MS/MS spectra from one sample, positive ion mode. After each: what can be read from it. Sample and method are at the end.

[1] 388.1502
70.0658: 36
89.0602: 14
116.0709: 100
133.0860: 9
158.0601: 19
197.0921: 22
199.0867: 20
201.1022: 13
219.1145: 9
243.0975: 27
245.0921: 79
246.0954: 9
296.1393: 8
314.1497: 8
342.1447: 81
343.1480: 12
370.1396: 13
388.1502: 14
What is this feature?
Likely formula C19H21N3O6 ([M+H]+, ion C19H22N3O6+). It comes off at 6.9 min.
Peak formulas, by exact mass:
  388.1502 precursor
  296.1393 C17H18N3O2+
  245.0921 C13H13N2O3+
  243.0975 C10H15N2O5+
  201.1022 C12H13N2O+
  199.0867 C12H11N2O+
  197.0921 C9H13N2O3+
  158.0601 C10H8NO+
  133.0860 C6H13O3+
  116.0709 C5H10NO2+
  89.0602 C4H9O2+
  70.0658 C4H8N+

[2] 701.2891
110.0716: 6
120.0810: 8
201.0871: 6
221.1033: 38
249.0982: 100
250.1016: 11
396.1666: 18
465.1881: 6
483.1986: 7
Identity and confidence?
Likely formula C31H40N8O11 ([M+H]+, ion C31H41N8O11+). It comes off at 7.2 min.
Peak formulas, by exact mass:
  201.0871 C8H13N2O4+
  120.0810 C8H10N+
  110.0716 C5H8N3+
Ranked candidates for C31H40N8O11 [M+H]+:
  CC(NC(=O)C(CCC(=O)O)NC(=O)C(CO)NC(=O)C(Cc1ccccc1)NC(=O)C(Cc1cnc[nH]1)NC(=O)C1CCC(=O)N1)C(=O)O (in silico) 0.21
  something else 0.79

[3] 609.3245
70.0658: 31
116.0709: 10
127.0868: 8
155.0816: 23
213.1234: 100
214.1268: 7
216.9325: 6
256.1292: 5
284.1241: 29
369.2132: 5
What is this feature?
Likely formula C28H44N6O9 ([M+H]+, ion C28H45N6O9+). It comes off at 7.2 min.
Peak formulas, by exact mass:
  369.2132 C16H33O9+
  284.1241 C12H18N3O5+
  256.1292 C11H18N3O4+
  213.1234 C10H17N2O3+
  155.0816 C7H11N2O2+
  127.0868 C6H11N2O+
  116.0709 C5H10NO2+
  70.0658 C4H8N+

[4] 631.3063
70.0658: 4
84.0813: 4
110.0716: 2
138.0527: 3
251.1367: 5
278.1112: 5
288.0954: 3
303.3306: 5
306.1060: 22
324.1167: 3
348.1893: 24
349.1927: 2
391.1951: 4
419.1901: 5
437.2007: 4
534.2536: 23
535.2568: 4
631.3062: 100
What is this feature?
Likely formula C28H44N6O9 ([M+Na]+, ion C28H44N6NaO9+). It comes off at 7.2 min.
Peak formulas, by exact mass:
  631.3062 precursor
  534.2536 C23H37N5NaO8+
  138.0527 C5H9NNaO2+
  110.0716 C5H8N3+
  84.0813 C5H10N+
  70.0658 C4H8N+

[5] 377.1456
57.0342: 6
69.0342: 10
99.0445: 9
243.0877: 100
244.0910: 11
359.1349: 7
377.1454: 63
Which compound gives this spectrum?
Riboflavin, C17H20N4O6, [M+H]+, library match (level 2). SMILES Cc1cc2nc3c(=O)[nH]c(=O)nc-3n(CC(O)C(O)C(O)CO)c2cc1C. It comes off at 7.4 min.
Peak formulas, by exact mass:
  377.1454 precursor
  99.0445 C5H7O2+
  69.0342 C4H5O+
  57.0342 C3H5O+

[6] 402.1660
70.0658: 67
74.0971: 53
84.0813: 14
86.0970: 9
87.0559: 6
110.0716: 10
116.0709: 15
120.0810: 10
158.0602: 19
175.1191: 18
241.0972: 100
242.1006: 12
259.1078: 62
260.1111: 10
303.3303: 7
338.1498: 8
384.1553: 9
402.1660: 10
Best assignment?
Formula only (level 4): C20H23N3O6, [M+H]+. It comes off at 7.5 min.
Peak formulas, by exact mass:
  402.1660 precursor
  259.1078 C14H15N2O3+
  241.0972 C14H13N2O2+
  158.0602 C10H8NO+
  120.0810 C8H10N+
  116.0709 C5H10NO2+
  110.0716 C5H8N3+
  87.0559 C3H7N2O+
  86.0970 C5H12N+
  84.0813 C5H10N+
  74.0971 C4H12N+
  70.0658 C4H8N+

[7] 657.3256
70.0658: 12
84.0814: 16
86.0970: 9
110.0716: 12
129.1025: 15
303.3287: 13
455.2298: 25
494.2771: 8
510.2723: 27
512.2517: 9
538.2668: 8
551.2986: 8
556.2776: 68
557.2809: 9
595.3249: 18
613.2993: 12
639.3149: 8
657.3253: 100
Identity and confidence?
Level 4: C31H42F2N10O2S | [M+H]+. It comes off at 7.9 min.
Peak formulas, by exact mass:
  657.3253 precursor
  639.3149 C31H41F2N10OS+
  613.2993 C29H39F2N10OS+
  556.2776 C27H36F2N9S+
  512.2517 C27H35FN5O2S+
  110.0716 C5H8N3+
  86.0970 C5H12N+
  84.0814 C5H10N+
  70.0658 C4H8N+

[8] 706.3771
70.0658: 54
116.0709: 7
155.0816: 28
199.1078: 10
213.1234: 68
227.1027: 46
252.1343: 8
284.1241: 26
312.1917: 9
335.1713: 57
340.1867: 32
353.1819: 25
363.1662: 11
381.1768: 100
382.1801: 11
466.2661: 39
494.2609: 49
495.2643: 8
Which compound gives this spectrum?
Likely formula C33H51N7O10 ([M+H]+, ion C33H52N7O10+). Class: Polypeptides. It comes off at 7.9 min.
Peak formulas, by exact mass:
  494.2609 C23H36N5O7+
  381.1768 C16H29O10+
  363.1662 C16H27O9+
  353.1819 C15H29O9+
  335.1713 C15H27O8+
  284.1241 C12H18N3O5+
  252.1343 C12H18N3O3+
  227.1027 C10H15N2O4+
  213.1234 C10H17N2O3+
  199.1078 C9H15N2O3+
  155.0816 C7H11N2O2+
  116.0709 C5H10NO2+
  70.0658 C4H8N+

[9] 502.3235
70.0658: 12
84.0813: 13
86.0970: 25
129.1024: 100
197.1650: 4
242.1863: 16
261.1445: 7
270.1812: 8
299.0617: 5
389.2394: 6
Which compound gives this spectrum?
Likely formula C23H43N5O7 ([M+H]+, ion C23H44N5O7+). It comes off at 8.0 min.
Peak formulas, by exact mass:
  270.1812 C13H24N3O3+
  261.1445 C11H21N2O5+
  242.1863 C12H24N3O2+
  197.1650 C11H21N2O+
  86.0970 C5H12N+
  84.0813 C5H10N+
  70.0658 C4H8N+

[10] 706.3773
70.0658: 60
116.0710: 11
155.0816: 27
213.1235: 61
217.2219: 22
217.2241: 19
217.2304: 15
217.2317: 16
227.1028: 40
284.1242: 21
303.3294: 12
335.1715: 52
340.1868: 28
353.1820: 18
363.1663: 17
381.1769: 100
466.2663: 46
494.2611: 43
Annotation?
Likely formula C33H51N7O10 ([M+H]+, ion C33H52N7O10+). Class: Polypeptides. It comes off at 8.4 min.
Peak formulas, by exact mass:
  494.2611 C23H36N5O7+
  340.1868 C16H26N3O5+
  284.1242 C12H18N3O5+
  227.1028 C10H15N2O4+
  213.1235 C10H17N2O3+
  155.0816 C7H11N2O2+
  116.0710 C5H10NO2+
  70.0658 C4H8N+

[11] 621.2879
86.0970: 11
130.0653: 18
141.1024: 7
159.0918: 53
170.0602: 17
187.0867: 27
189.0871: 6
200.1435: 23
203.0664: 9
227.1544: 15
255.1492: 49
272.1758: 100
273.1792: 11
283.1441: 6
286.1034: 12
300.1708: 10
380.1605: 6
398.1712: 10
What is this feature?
Likely formula C28H40N6O10 ([M+H]+, ion C28H41N6O10+). It comes off at 8.6 min.
Peak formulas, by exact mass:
  300.1708 C17H22N3O2+
  286.1034 C11H16N3O6+
  283.1441 C17H19N2O2+
  272.1758 C16H22N3O+
  255.1492 C16H19N2O+
  227.1544 C15H19N2+
  203.0664 C7H11N2O5+
  200.1435 C14H18N+
  189.0871 C7H13N2O4+
  187.0867 C11H11N2O+
  170.0602 C11H8NO+
  159.0918 C10H11N2+
  141.1024 C7H13N2O+
  130.0653 C9H8N+
  86.0970 C5H12N+

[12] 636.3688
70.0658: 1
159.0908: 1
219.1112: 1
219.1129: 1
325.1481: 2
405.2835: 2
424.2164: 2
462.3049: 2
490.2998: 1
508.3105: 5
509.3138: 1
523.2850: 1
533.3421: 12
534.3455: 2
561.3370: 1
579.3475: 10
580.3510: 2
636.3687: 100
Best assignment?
Likely formula C28H51N7O8 ([M+Na]+, ion C28H51N7NaO8+). Another ion of the same compound would help confirm this. It comes off at 8.7 min.
Peak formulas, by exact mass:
  636.3687 precursor
  490.2998 C20H40N7O7+
  424.2164 C14H30N7O8+
  405.2835 C17H37N6O5+
  325.1481 C9H21N6O7+
  219.1129 C12H15N2O2+
  219.1112 C10H16N2NaO2+
  70.0658 C4H8N+

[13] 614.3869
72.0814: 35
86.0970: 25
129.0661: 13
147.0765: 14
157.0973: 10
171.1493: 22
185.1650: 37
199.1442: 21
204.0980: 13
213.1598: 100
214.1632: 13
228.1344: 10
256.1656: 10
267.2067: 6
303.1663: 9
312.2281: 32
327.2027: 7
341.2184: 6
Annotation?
Likely formula C28H51N7O8 ([M+H]+, ion C28H52N7O8+). It comes off at 8.7 min.
Peak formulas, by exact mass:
  303.1663 C12H23N4O5+
  267.2067 C15H27N2O2+
  256.1656 C12H22N3O3+
  228.1344 C10H18N3O3+
  213.1598 C11H21N2O2+
  204.0980 C7H14N3O4+
  199.1442 C10H19N2O2+
  185.1650 C10H21N2O+
  171.1493 C9H19N2O+
  157.0973 C7H13N2O2+
  147.0765 C5H11N2O3+
  129.0661 C5H9N2O2+
  86.0970 C5H12N+
  72.0814 C4H10N+

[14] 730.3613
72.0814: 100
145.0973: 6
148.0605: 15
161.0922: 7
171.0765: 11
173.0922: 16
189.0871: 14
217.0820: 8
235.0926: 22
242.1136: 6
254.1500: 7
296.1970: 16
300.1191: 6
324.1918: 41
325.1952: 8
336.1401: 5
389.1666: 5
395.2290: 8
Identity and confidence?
Likely formula C31H51N7O13 ([M+H]+, ion C31H52N7O13+). It comes off at 8.9 min.
Peak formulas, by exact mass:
  300.1191 C12H18N3O6+
  296.1970 C15H26N3O3+
  254.1500 C12H20N3O3+
  242.1136 C10H16N3O4+
  235.0926 C8H15N2O6+
  217.0820 C8H13N2O5+
  189.0871 C7H13N2O4+
  173.0922 C7H13N2O3+
  171.0765 C7H11N2O3+
  161.0922 C6H13N2O3+
  148.0605 C5H10NO4+
  145.0973 C6H13N2O2+
  72.0814 C4H10N+

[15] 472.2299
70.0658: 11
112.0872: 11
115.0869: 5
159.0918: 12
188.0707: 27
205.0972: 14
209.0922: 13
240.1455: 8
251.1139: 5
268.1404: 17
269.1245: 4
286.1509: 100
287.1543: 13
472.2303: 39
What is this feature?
Likely formula C22H29N7O5 ([M+H]+, ion C22H30N7O5+). It comes off at 9.0 min.
Peak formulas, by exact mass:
  472.2303 precursor
  286.1509 C11H20N5O4+
  269.1245 C11H17N4O4+
  268.1404 C11H18N5O3+
  251.1139 C11H15N4O3+
  240.1455 C10H18N5O2+
  209.0922 C10H13N2O3+
  205.0972 C11H13N2O2+
  188.0707 C11H10NO2+
  159.0918 C10H11N2+
  115.0869 C5H11N2O+
  112.0872 C5H10N3+
  70.0658 C4H8N+

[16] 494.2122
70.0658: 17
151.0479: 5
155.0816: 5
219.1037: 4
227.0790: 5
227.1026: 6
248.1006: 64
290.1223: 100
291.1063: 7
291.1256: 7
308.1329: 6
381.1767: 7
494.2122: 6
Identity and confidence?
Likely formula C22H29N7O5 ([M+Na]+, ion C22H29N7NaO5+). Another ion of the same compound would help confirm this. It comes off at 9.0 min.
Peak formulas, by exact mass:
  494.2122 precursor
  308.1329 C11H19N5NaO4+
  155.0816 C7H11N2O2+
  151.0479 C5H8N2NaO2+
  70.0658 C4H8N+

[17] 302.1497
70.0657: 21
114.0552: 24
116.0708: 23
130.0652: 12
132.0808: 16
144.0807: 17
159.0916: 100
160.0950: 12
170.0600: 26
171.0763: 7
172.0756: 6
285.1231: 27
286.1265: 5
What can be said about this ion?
trp-pro, NC(Cc1c[nH]c2ccccc12)C(=O)N1CCCC1C(=O)O or a close isomer (C16H19N3O3, [M+H]+). It comes off at 9.0 min.
Peak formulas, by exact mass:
  172.0756 C11H10NO+
  171.0763 C7H11N2O3+
  170.0600 C11H8NO+
  159.0916 C10H11N2+
  144.0807 C10H10N+
  132.0808 C9H10N+
  130.0652 C9H8N+
  116.0708 C5H10NO2+
  114.0552 C5H8NO2+
  70.0657 C4H8N+
Ranked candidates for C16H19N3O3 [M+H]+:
  trp-pro, NC(Cc1c[nH]c2ccccc12)C(=O)N1CCCC1C(=O)O 0.93
  something else 0.07

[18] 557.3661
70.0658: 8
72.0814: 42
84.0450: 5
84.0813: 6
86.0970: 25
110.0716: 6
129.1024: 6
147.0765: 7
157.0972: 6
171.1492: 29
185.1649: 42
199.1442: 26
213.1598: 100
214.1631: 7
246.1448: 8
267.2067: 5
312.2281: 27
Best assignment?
Likely formula C26H48N6O7 ([M+H]+, ion C26H49N6O7+). It comes off at 9.3 min.
Peak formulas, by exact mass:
  312.2281 C14H28N6O2+•
  267.2067 C15H27N2O2+
  246.1448 C10H20N3O4+
  213.1598 C11H21N2O2+
  199.1442 C10H19N2O2+
  185.1649 C10H21N2O+
  171.1492 C9H19N2O+
  157.0972 C7H13N2O2+
  147.0765 C5H11N2O3+
  110.0716 C5H8N3+
  86.0970 C5H12N+
  84.0813 C5H10N+
  84.0450 C4H6NO+
  72.0814 C4H10N+
  70.0658 C4H8N+

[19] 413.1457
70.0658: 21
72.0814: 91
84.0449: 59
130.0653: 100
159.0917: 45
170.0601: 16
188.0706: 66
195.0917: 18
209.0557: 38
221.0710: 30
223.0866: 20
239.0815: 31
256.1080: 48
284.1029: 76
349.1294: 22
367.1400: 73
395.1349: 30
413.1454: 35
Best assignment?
Ion formula C20H21N4O6+; adduct and structure open. It comes off at 9.5 min.
Peak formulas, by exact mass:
  413.1454 precursor
  284.1029 C15H14N3O3+
  256.1080 C14H14N3O2+
  239.0815 C14H11N2O2+
  223.0866 C14H11N2O+
  221.0710 C14H9N2O+
  209.0557 C9H9N2O4+
  195.0917 C13H11N2+
  188.0706 C11H10NO2+
  170.0601 C11H8NO+
  159.0917 C10H11N2+
  130.0653 C9H8N+
  84.0449 C4H6NO+
  72.0814 C4H10N+
  70.0658 C4H8N+

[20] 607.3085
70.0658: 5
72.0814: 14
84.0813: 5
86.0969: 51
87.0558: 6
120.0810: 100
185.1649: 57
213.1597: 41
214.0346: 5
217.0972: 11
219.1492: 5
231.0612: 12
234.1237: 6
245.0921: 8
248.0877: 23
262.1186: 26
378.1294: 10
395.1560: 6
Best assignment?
Likely formula C28H42N6O9 ([M+H]+, ion C28H43N6O9+). It comes off at 9.6 min.
Peak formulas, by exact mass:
  262.1186 C13H16N3O3+
  248.0877 C8H14N3O6+
  245.0921 C13H13N2O3+
  234.1237 C12H16N3O2+
  231.0612 C8H11N2O6+
  219.1492 C13H19N2O+
  217.0972 C12H13N2O2+
  214.0346 C8H8NO6+
  213.1597 C11H21N2O2+
  185.1649 C10H21N2O+
  120.0810 C8H10N+
  87.0558 C3H7N2O+
  86.0969 C5H12N+
  84.0813 C5H10N+
  72.0814 C4H10N+
  70.0658 C4H8N+

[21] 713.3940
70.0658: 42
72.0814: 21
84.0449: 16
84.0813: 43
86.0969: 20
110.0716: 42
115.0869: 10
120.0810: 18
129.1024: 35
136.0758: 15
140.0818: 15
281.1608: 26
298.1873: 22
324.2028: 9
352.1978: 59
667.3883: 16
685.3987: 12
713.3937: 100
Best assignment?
Formula C39H49FN8O4 ([M+H]+), rings plus double bonds: 19. No structure assigned. It comes off at 10.9 min.
Peak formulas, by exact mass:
  713.3937 precursor
  685.3987 C38H50FN8O3+
  667.3883 C38H48FN8O2+
  281.1608 C13H21N4O3+
  140.0818 C6H10N3O+
  136.0758 C8H10NO+
  120.0810 C8H10N+
  115.0869 C5H11N2O+
  110.0716 C5H8N3+
  86.0969 C5H12N+
  84.0813 C5H10N+
  84.0449 C4H6NO+
  72.0814 C4H10N+
  70.0658 C4H8N+

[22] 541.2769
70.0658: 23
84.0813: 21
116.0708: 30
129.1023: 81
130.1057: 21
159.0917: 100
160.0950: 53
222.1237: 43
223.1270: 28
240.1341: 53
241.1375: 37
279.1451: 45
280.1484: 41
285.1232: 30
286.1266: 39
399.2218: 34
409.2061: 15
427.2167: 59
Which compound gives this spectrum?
Likely formula C27H36N6O6 ([M+H]+, ion C27H37N6O6+). It comes off at 10.9 min.
Peak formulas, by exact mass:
  279.1451 C13H19N4O3+
  240.1341 C11H18N3O3+
  222.1237 C11H16N3O2+
  159.0917 C10H11N2+
  116.0708 C5H10NO2+
  84.0813 C5H10N+
  70.0658 C4H8N+

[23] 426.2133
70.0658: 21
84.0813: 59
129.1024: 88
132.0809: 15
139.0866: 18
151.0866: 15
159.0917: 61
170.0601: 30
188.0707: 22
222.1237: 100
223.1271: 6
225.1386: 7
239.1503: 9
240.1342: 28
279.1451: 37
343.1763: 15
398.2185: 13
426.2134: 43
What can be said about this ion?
Ion formula C22H28N5O4+; adduct and structure open. It comes off at 11.0 min.
Peak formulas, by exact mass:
  426.2134 precursor
  279.1451 C13H19N4O3+
  240.1342 C11H18N3O3+
  239.1503 C11H19N4O2+
  225.1386 C15H17N2+
  222.1237 C11H16N3O2+
  188.0707 C11H10NO2+
  170.0601 C11H8NO+
  159.0917 C10H11N2+
  151.0866 C8H11N2O+
  139.0866 C7H11N2O+
  132.0809 C9H10N+
  84.0813 C5H10N+
  70.0658 C4H8N+

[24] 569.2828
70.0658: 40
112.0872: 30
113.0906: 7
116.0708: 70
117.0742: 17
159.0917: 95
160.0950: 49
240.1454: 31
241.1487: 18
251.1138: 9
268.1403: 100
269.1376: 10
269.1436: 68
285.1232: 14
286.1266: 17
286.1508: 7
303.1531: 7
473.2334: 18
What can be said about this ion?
Likely formula C27H36N8O6 ([M+H]+, ion C27H37N8O6+). It comes off at 11.1 min.
Peak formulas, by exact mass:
  303.1531 C9H19N8O4+
  286.1266 C9H16N7O4+
  269.1376 C12H19N3O4+•
  251.1138 C11H15N4O3+
  159.0917 C10H11N2+
  116.0708 C5H10NO2+
  112.0872 C5H10N3+
  70.0658 C4H8N+
Ranked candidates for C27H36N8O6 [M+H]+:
  N=C(N)NCCCC(NC(=O)C1CCC(=O)N1)C(=O)NC(Cc1c[nH]c2ccccc12)C(=O)N1CCCC1C(=O)O (in silico) 0.21
  something else 0.79

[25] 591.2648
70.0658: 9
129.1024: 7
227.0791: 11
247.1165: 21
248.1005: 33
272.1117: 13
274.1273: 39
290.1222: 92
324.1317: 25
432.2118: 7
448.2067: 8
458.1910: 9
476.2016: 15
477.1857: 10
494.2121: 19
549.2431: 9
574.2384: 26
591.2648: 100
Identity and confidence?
Likely formula C27H36N8O6 ([M+Na]+, ion C27H36N8NaO6+). It comes off at 11.1 min.
Peak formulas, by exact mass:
  591.2648 precursor
  574.2384 C27H33N7NaO6+
  477.1857 C22H26N6NaO5+
  324.1317 C13H18N5O5+
  70.0658 C4H8N+
Ranked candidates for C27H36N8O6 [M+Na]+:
  N=C(N)NCCCC(NC(=O)C1CCC(=O)N1)C(=O)NC(Cc1c[nH]c2ccccc12)C(=O)N1CCCC1C(=O)O (in silico) 0.16
  something else 0.84

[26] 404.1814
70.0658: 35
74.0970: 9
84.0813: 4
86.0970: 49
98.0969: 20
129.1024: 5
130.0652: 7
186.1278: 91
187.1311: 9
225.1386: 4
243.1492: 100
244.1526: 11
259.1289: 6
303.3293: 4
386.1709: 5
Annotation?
Likely formula C20H25N3O6 ([M+H]+, ion C20H26N3O6+). It comes off at 11.3 min.
Peak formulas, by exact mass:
  259.1289 C11H19N2O5+
  243.1492 C15H19N2O+
  225.1386 C15H17N2+
  186.1278 C13H16N+
  130.0652 C9H8N+
  98.0969 C6H12N+
  86.0970 C5H12N+
  84.0813 C5H10N+
  74.0970 C4H12N+
  70.0658 C4H8N+
Ranked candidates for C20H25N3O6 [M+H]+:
  CCC(C)C(NC(=O)Cc1c[nH]c2ccccc12)C(=O)NC(CC(=O)O)C(=O)O (in silico) 0.20
  something else 0.80

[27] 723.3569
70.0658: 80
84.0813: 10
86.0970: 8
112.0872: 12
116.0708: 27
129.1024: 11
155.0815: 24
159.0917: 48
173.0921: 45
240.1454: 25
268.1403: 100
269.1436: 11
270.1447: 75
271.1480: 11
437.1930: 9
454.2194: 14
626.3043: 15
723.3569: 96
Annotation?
Likely formula C34H46N10O8 ([M+H]+, ion C34H47N10O8+). It comes off at 11.4 min.
Peak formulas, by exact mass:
  723.3569 precursor
  454.2194 C21H32N3O8+
  437.1930 C21H29N2O8+
  173.0921 C7H13N2O3+
  159.0917 C10H11N2+
  155.0815 C7H11N2O2+
  116.0708 C5H10NO2+
  112.0872 C5H10N3+
  86.0970 C5H12N+
  84.0813 C5H10N+
  70.0658 C4H8N+
Ranked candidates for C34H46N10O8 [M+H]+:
  N=C(N)NCCCC(NC(=O)C1CCC(=O)N1)C(=O)NC(Cc1c[nH]c2ccccc12)C(=O)N1CCCC1C(=O)NCC(=O)N1CCCC1C(=O)O (in silico) 0.20
  something else 0.80

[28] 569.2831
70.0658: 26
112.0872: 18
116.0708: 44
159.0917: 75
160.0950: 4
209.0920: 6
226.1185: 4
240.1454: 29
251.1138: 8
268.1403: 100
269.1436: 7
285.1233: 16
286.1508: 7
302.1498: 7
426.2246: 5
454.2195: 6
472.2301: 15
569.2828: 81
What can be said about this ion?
Likely formula C27H36N8O6 ([M+H]+, ion C27H37N8O6+). It comes off at 11.6 min.
Peak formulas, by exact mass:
  569.2828 precursor
  251.1138 C11H15N4O3+
  226.1185 C10H16N3O3+
  209.0920 C10H13N2O3+
  159.0917 C10H11N2+
  116.0708 C5H10NO2+
  112.0872 C5H10N3+
  70.0658 C4H8N+
Ranked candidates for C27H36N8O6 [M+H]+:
  N=C(N)NCCCC(NC(=O)C1CCC(=O)N1)C(=O)NC(Cc1c[nH]c2ccccc12)C(=O)N1CCCC1C(=O)O (in silico) 0.21
  something else 0.79

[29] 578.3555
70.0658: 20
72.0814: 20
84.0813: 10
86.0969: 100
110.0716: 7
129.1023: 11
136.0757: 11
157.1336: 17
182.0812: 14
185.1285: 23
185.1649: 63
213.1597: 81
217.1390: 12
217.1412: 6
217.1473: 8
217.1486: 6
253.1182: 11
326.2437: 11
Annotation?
Likely formula C29H47N5O7 ([M+H]+, ion C29H48N5O7+). It comes off at 12.0 min.
Peak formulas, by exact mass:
  253.1182 C12H17N2O4+
  213.1597 C11H21N2O2+
  185.1649 C10H21N2O+
  185.1285 C9H17N2O2+
  182.0812 C9H12NO3+
  157.1336 C8H17N2O+
  136.0757 C8H10NO+
  110.0716 C5H8N3+
  86.0969 C5H12N+
  84.0813 C5H10N+
  72.0814 C4H10N+
  70.0658 C4H8N+

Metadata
Species: Vipera
Instrument: Q Exactive HF
Preparation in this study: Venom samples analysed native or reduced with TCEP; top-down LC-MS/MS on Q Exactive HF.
Material: venom
Treatment: reduced with TCEP
Project: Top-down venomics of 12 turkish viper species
Tags: Venom, Top-down proteomics, Top-down venomics
